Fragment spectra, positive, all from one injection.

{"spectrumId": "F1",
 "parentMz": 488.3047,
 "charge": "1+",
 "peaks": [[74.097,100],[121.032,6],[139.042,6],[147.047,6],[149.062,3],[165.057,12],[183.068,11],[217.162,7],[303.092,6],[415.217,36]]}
Unassigned. RT 852 s.

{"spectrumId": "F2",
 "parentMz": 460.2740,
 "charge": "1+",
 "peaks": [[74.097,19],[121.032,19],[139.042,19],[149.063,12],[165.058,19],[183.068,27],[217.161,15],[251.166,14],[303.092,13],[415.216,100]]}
No confident match or formula. RT 853 s.

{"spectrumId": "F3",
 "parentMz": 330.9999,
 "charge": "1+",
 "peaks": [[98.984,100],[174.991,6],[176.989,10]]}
Unassigned. RT 854 s.

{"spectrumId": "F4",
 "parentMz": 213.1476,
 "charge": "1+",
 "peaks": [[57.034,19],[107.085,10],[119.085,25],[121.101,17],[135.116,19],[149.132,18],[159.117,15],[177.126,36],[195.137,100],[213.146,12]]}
Ion C12H21O3+, likely [M+H]+ of C12H20O3; structure open. Estimated probability 0.83. RT 872 s.
Fragment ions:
  213.146 precursor
  195.137 C12H19O2+
  177.126 C12H17O+
  159.117 C12H15+
  149.132 C11H17+
  135.116 C10H15+
  121.101 C9H13+
  119.085 C9H11+
  107.085 C8H11+
  57.034 C3H5O+

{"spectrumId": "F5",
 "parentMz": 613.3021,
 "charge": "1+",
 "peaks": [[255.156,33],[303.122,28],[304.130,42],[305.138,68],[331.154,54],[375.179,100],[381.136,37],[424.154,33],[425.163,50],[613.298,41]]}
No annotation. RT 877 s.

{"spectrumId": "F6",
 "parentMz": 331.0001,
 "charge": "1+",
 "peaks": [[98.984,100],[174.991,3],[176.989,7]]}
No annotation. RT 923 s.

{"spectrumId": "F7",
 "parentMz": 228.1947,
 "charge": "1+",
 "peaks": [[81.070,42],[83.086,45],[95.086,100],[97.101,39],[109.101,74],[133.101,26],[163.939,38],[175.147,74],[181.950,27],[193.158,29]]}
Ion formula C13H26NO2+; adduct and structure open. Estimated probability 1.00. RT 932 s.
Fragment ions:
  193.158 C13H21O+
  175.147 C13H19+
  133.101 C10H13+
  109.101 C8H13+
  97.101 C7H13+
  95.086 C7H11+
  83.086 C6H11+
  81.070 C6H9+

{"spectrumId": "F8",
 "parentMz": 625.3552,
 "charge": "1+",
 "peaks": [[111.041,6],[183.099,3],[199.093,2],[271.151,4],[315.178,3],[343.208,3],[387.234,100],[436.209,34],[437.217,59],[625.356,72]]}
No annotation. RT 937 s.

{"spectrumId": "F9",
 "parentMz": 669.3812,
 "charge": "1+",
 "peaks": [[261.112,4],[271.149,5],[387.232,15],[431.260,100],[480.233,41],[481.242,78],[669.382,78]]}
No annotation. RT 937 s.

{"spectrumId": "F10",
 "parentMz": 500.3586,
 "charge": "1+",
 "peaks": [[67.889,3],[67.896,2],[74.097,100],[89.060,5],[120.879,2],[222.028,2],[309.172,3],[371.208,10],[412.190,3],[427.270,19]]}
Unassigned. RT 942 s.

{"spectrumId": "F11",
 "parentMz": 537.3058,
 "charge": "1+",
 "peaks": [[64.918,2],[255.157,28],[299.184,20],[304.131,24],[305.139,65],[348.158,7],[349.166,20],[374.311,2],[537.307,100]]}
Unknown. RT 944 s.

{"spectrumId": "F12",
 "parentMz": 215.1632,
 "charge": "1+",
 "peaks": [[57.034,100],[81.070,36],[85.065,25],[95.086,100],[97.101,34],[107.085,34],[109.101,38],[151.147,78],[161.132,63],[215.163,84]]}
Ion C12H23O3+, likely [M+H]+ of C12H22O3; structure open. Estimated probability 0.85. RT 948 s.
Fragment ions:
  215.163 precursor
  161.132 C12H17+
  151.147 C11H19+
  109.101 C8H13+
  107.085 C8H11+
  97.101 C7H13+
  95.086 C7H11+
  85.065 C5H9O+
  81.070 C6H9+
  57.034 C3H5O+

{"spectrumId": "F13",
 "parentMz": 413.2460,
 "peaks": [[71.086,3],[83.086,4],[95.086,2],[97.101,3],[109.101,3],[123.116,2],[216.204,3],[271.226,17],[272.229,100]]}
Unassigned. RT 969 s.

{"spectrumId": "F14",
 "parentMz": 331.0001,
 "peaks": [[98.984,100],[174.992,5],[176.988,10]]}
Unassigned. RT 969 s.

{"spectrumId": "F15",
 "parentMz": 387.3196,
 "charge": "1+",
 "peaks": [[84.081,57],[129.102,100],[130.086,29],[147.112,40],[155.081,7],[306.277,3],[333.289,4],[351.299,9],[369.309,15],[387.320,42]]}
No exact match. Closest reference: 3-hydroxytetradecanoyl lysine, CCCCCCCCCCCC(O)CC(=O)NC(CCCCN)C(=O)O ([M+H]+ 373.3061), shifted by +14.0157 (+CH2). That gives C21H42N2O4 ([M+H]+). Likely change: one more CH2 (methylated form or homolog). RT 973 s.
Fragment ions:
  387.320 precursor
  369.309 C21H41N2O3+
  351.299 C21H39N2O2+
  333.289 C21H37N2O+
  155.081 C7H11N2O2+
  147.112 C6H15N2O2+
  130.086 C6H12NO2+
  129.102 C6H13N2O+
  84.081 C5H10N+

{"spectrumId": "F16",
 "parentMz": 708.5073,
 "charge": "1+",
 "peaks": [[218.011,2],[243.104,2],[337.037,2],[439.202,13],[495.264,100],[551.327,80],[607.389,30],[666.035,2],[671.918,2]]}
Unknown. RT 974 s.

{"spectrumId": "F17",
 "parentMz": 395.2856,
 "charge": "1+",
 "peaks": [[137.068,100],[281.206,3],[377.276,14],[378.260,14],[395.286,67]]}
Ion C20H40N2NaO4+, likely [M+Na]+ of C20H40N2O4; structure open. Likely class: Carboxylic acids and derivatives. Estimated probability 1.00. RT 977 s.
Fragment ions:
  395.286 precursor
  378.260 C20H37NNaO4+
  377.276 C20H38N2NaO3+
  137.068 C5H10N2NaO+

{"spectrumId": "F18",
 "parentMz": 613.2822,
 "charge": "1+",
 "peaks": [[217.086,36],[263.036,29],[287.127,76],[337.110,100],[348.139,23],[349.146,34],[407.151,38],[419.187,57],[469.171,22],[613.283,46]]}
No annotation. RT 979 s.

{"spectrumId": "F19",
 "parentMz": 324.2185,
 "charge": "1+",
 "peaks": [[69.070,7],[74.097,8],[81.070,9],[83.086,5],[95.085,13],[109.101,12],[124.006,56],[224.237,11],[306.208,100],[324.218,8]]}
Ion C15H34NO4S+, likely [M+H]+ of C15H33NO4S; structure open. Estimated probability 0.98. RT 981 s.
Fragment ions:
  324.218 precursor
  306.208 C15H32NO3S+
  224.237 C15H30N+
  124.006 C2H6NO3S+
  109.101 C8H13+
  95.085 C7H11+
  83.086 C6H11+
  81.070 C6H9+
  74.097 C4H12N+
  69.070 C5H9+
Possible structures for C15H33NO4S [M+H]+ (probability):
  0.16 CCCCCCCCCCCCC(O)C(N)CS(=O)(=O)O (in silico)
  0.84 other

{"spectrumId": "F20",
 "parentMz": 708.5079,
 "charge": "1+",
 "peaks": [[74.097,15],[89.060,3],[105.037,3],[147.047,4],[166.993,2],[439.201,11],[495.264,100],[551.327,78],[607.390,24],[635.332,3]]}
Unknown. RT 984 s.

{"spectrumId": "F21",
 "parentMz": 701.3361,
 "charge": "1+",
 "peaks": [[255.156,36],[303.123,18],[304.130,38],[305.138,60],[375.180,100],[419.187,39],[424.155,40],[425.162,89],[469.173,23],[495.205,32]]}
Unassigned. RT 986 s.

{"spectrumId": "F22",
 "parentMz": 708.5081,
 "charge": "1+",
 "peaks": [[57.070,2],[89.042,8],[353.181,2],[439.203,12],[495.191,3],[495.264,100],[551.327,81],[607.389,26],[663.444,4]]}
Unknown. RT 995 s.

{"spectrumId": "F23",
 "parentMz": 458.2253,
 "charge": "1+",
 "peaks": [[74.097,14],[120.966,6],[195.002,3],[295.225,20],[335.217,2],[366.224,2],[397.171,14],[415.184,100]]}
No annotation. RT 997 s.

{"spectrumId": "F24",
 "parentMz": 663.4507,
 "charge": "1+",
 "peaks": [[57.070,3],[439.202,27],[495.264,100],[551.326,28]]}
[M+H]+, C42H63O4P, CC(C)(C)c1ccc(OP(=O)(Oc2ccc(C(C)(C)C)cc2C(C)(C)C)Oc2ccc(C(C)(C)C)cc2C(C)(C)C)c(C(C)(C)C)c1, Tris(2,4-di-tert-butylphenyl)phosphate [level 2]. RT 1003 s.
Fragment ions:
  551.326 C34H48O4P+
  495.264 C30H40O4P+
  439.202 C26H32O4P+

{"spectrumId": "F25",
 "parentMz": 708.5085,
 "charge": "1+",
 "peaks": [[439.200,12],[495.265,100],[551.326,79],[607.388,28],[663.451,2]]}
No confident match or formula. RT 1005 s.

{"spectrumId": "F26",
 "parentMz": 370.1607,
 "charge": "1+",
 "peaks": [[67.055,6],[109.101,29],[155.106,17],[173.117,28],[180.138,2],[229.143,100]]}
Ion formula C14H29NO8P+; adduct and structure open. Likely class: Glycerophospholipids. Estimated probability 0.99. RT 1007 s.
Fragment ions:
  229.143 C12H21O4+
  173.117 C9H17O3+
  155.106 C9H15O2+
  109.101 C8H13+
  67.055 C5H7+

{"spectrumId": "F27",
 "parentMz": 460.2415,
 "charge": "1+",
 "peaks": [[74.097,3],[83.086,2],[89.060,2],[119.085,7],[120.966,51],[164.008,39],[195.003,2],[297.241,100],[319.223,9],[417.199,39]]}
Lipid LPE 15:1 (C20H40NO7P, [M+Na]+); chains and positions are not fixed. Estimated probability 0.92. RT 1007 s.
Fragment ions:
  417.199 C18H35NaO7P+
  319.223 C18H32NaO3+
  297.241 C18H33O3+
  164.008 C2H8NNaO4P+
  119.085 C9H11+

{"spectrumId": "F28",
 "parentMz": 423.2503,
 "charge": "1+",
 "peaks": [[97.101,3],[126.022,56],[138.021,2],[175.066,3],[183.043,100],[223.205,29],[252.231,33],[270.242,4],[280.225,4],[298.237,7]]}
Unknown. RT 1010 s.

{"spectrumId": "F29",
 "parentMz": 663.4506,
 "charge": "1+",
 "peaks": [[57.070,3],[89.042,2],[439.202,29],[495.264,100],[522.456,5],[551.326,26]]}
Level 2: Tris(2,4-di-tert-butylphenyl)phosphate | C42H63O4P | [M+H]+ | CC(C)(C)c1ccc(OP(=O)(Oc2ccc(C(C)(C)C)cc2C(C)(C)C)Oc2ccc(C(C)(C)C)cc2C(C)(C)C)c(C(C)(C)C)c1. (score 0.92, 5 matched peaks). RT 1014 s.
Fragment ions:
  551.326 C34H48O4P+
  495.264 C30H40O4P+
  439.202 C26H32O4P+

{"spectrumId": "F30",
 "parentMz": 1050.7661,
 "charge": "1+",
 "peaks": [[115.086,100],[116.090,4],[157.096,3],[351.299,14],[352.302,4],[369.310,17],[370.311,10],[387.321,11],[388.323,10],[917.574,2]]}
Unknown. RT 1015 s.

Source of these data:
Organism: Lutibacter oceani
MS platform: Q Exactive Plus
Preparation in this study: Bacterial metabolite extracts analysed on a Q Exactive Plus LC-MS/MS.
Setting: Wadden Sea isolate
Material: bacterial metabolite extract
Title: microbeMASST submission MPI Bremen
